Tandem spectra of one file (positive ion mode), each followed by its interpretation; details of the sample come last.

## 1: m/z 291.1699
55.0546	10	C4H7+
83.0855	29	C6H11+
86.0964	2
126.0914	100	C7H12NO+ (loss of C9H11NO2)
166.0863	28	C9H12NO2+ (loss of C7H11NO)
291.1698	27	C16H23N2O3+ precursor
Result: Best ion formula, uncertain: C16H23N2O3+. Elutes at 10.8 min.

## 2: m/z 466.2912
83.0611	1
83.0855	1
92.9830	1
95.0853	1
110.0714	8	C5H8N3+
125.0960	1
126.0910	1	C7H12NO+
156.0768	27	C6H10N3O2+
402.2755	2	C23H36N3O3+ (loss of CH2O2 + H2O)
404.2837	1
420.2862	6	C23H38N3O4+ (loss of CH2O2)
422.3005	1	C23H40N3O4+ (loss of CO2)
448.2801	12	C24H38N3O5+ (loss of H2O)
466.2909	100	C24H40N3O6+ precursor
Result: Ion C24H40N3O6+, likely [M+H]+ of C24H39N3O6; structure open. Likely class: Carboxylic acids and derivatives. Elutes at 10.8 min.

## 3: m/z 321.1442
83.0853	4
84.0445	4
128.1070	23	C7H14NO+ (loss of C9H7NO4)
168.1021	4	C9H14NO2+ (loss of C7H7NO3)
180.1016	4	C10H14NO2+ (loss of C6H7NO3)
257.1281	85	C15H17N2O2+ (loss of CH2O2 + H2O)
258.1125	33	C15H16NO3+ (loss of CH5NO2)
259.1437	5	C15H19N2O2+ (loss of CH2O3)
275.1378	7
285.1225	21	C16H17N2O3+ (loss of 2 H2O)
286.1065	8	C16H16NO4+ (loss of H2O + NH3)
303.1337	78	C16H19N2O4+ (loss of H2O)
303.1668	8
304.1175	100	C16H18NO5+ (loss of NH3)
Result: Ion formula C16H21N2O5+; adduct and structure open. Elutes at 10.9 min.

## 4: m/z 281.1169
86.0600	1
107.0491	25	C7H7O+ (loss of C11H10O2)
133.0648	12	C9H9O+ (loss of C9H8O2)
135.1168	2
145.0648	4	C10H9O+ (loss of C8H8O2)
159.0802	1	C11H11O+ (loss of C7H6O2)
161.0597	6	C10H9O2+ (loss of C8H8O)
187.0753	19	C12H11O2+ (loss of C6H6O)
221.0956	1
235.1119	2	C17H15O+ (loss of CH2O2)
239.1062	5	C16H15O2+ (loss of C2H2O)
253.1216	1
263.1064	21	C18H15O2+ (loss of H2O)
281.1169	100	C18H17O3+ precursor
Result: Ion formula C18H17O3+; adduct and structure open. Elutes at 10.9 min.

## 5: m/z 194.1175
55.0545	8	C4H7+ (loss of C7H9NO2)
69.0699	4	C5H9+ (loss of C6H7NO2)
97.1011	15	C7H13+ (loss of C4H3NO2)
98.0600	15	C5H8NO+ (loss of C6H8O)
107.0854	2
110.0601	2
121.1013	2	C9H13+ (loss of C2H3NO2)
124.0754	3	C7H10NO+ (loss of C4H6O)
124.1121	15	C8H14N+ (loss of C3H2O2)
138.1277	27	C9H16N+ (loss of C2O2)
148.1120	3	C10H14N+ (loss of CH2O2)
152.1070	12	C9H14NO+ (loss of C2H2O)
166.1227	52	C10H16NO+ (loss of CO)
194.1175	100	C11H16NO2+ precursor
Result: Ion formula C11H16NO2+; adduct and structure open. Elutes at 10.9 min.

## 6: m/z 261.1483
81.0698	3
107.0490	4
133.0648	100	C9H9O+ (loss of C7H12O2)
145.0649	11	C10H9O+ (loss of C6H12O2)
147.0804	53	C10H11O+ (loss of C6H10O2)
157.0650	4	C11H9O+ (loss of C5H12O2)
159.0806	10	C11H11O+ (loss of C5H10O2)
161.0962	6	C11H13O+ (loss of C5H8O2)
183.0807	4
199.1120	3
215.1432	6	C15H19O+ (loss of CH2O2)
225.1272	22	C16H17O+ (loss of 2 H2O)
243.1373	21	C16H19O2+ (loss of H2O)
261.1490	75	C16H21O3+ precursor
Result: Ion formula C16H21O3+; adduct and structure open. Elutes at 10.9 min.

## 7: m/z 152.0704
84.0445	3	C4H6NO+ (loss of C4H4O)
96.0444	5	C5H6NO+ (loss of C3H4O)
107.0492	4	C7H7O+ (loss of CH3NO)
107.9596	3
110.0600	56	C6H8NO+ (loss of C2H2O)
124.0757	6	C7H10NO+ (loss of CO)
129.0208	3
134.0602	4	C8H8NO+ (loss of H2O)
152.0707	100	C8H10NO2+ precursor
Result: Ion formula C8H10NO2+; adduct and structure open. Elutes at 10.9 min.

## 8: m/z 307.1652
97.0648	13	C6H9O+
122.0597	15	C7H8NO+ (loss of C9H15NO3)
138.0914	31	C8H12NO+ (loss of C8H11NO3)
140.1071	21	C8H14NO+ (loss of C8H9NO3)
150.0550	58	C8H8NO2+ (loss of C8H15NO2)
152.0704	11	C8H10NO2+ (loss of C8H13NO2)
164.0707	17	C9H10NO2+ (loss of C7H13NO2)
230.1176	9	C14H16NO2+ (loss of C2H7NO2)
244.1324	19	C15H18NO2+ (loss of CH5NO2)
271.1695	18
272.1277	64	C16H18NO3+ (loss of H2O + NH3)
289.1541	100	C16H21N2O3+ (loss of H2O)
289.1820	12
290.1381	33	C16H20NO4+ (loss of NH3)
Result: Ion formula C16H23N2O4+; adduct and structure open. Elutes at 11.0 min.

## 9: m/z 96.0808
55.0546	100	C4H7+ (loss of C2H3N)
67.0544	20	C5H7+ (loss of CH3N)
68.0497	28	C4H6N+ (loss of C2H4)
68.0578	35
81.0575	23
85.0068	16
96.0806	71	C6H10N+ precursor
Result: Ion formula C6H10N+; adduct and structure open. Elutes at 11.0 min.

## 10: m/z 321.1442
55.0546	16	C4H7+
83.0855	43	C6H11+
126.0913	100	C7H12NO+ (loss of C9H9NO4)
180.1023	9	C10H14NO2+ (loss of C6H7NO3)
195.1125	13	C10H15N2O2+ (loss of C6H6O3)
257.1285	39	C15H17N2O2+ (loss of CH2O2 + H2O)
258.1127	20	C15H16NO3+ (loss of CH5NO2)
285.1231	12	C16H17N2O3+ (loss of 2 H2O)
286.1074	8	C16H16NO4+ (loss of H2O + NH3)
289.1912	37
298.1965	11
303.1331	40	C16H19N2O4+ (loss of H2O)
303.2070	10
304.1180	62	C16H18NO5+ (loss of NH3)
Result: Ion formula C16H21N2O5+; adduct and structure open. Elutes at 11.0 min.

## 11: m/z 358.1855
55.0545	4
83.0855	14	C6H11+
126.0912	100	C7H12NO+
212.1278	10	C11H18NO3+ (loss of C6H10O4)
213.1357	6
214.1436	2
340.1750	76	C17H26NO6+ (loss of H2O)
Result: Level 4: C17H28NO7+. Elutes at 11.0 min.

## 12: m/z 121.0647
53.0391	4	C4H5+ (loss of C4H4O)
55.0182	3	C3H3O+ (loss of C5H6)
55.0546	3	C4H7+ (loss of C4H2O)
65.0387	4	C5H5+ (loss of C3H4O)
76.0713	2
79.0541	16	C6H7+ (loss of C2H2O)
91.0543	24	C7H7+ (loss of CH2O)
93.0698	59	C7H9+ (loss of CO)
95.0491	11	C6H7O+ (loss of C2H2)
101.9084	2
103.0542	30	C8H7+ (loss of H2O)
105.0698	13
121.0648	100	C8H9O+ precursor
Result: Ion formula C8H9O+; adduct and structure open. Likely class: Benzene and substituted derivatives. Elutes at 11.0 min.

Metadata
Organism or sample type: Homo sapiens
Sample metadata: treatment: vegan diet; method: LC-MS/MS positive, data-dependent MS2 setting IE1; extract: wet; material: stool
Dataset: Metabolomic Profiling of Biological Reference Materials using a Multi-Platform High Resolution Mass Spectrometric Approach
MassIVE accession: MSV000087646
